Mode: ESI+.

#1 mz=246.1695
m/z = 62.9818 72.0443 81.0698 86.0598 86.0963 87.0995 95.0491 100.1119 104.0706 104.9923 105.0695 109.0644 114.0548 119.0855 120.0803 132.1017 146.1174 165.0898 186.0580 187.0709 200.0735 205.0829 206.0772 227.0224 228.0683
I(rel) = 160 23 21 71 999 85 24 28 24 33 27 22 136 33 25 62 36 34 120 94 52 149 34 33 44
annotation = - - - [C4H8NO+] [C5H12N+] - - - - - - - [C5H8NO2+] - - [C6H14NO2+] - - - - - - - - -
Interpretation: Ion formula C12H24NO4+; adduct and structure open. RT = 157 s

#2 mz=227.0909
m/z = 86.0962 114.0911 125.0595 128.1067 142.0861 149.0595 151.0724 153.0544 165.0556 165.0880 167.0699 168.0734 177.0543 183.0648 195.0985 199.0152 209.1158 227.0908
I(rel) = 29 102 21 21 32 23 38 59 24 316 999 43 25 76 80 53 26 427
annotation = - - - - - - - [C8H9O3+] - - [C9H11O3+] - - [C9H11O4+] - - - [C11H15O5+ precursor]
Interpretation: C11H15O5+; most likely C11H14O5 as [M+H]+. No structure assigned. RT = 160 s

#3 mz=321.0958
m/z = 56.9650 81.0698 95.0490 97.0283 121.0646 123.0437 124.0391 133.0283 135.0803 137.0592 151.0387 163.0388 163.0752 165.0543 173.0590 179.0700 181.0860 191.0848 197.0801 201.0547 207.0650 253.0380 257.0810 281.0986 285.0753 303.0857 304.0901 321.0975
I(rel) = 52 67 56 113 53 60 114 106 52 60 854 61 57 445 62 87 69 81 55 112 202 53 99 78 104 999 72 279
annotation = - [C6H9+] [C6H7O+] [C5H5O2+] [C8H9O+] [C7H7O2+] - [C8H5O2+] [C9H11O+] [C8H9O2+] [C8H7O3+] [C9H7O3+] [C10H11O2+] [C9H9O3+] [C11H9O2+] [C10H11O3+] [C10H13O3+] [C15H11+] [C10H13O4+] [C12H9O3+] [C11H11O4+] - [C15H13O4+] - [C16H13O5+] [C16H15O6+] - [C16H17O7+ precursor]
Interpretation: Ion formula probably C16H17O7+. RT = 162 s

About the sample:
Organism: Alternaria
MS platform: Q Exactive
Material: fungal culture extract
Method: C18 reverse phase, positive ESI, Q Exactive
Extract: ethyl acetate
Time: 3 weeks
Data set: Chemical and Genetic Fungal Diversity
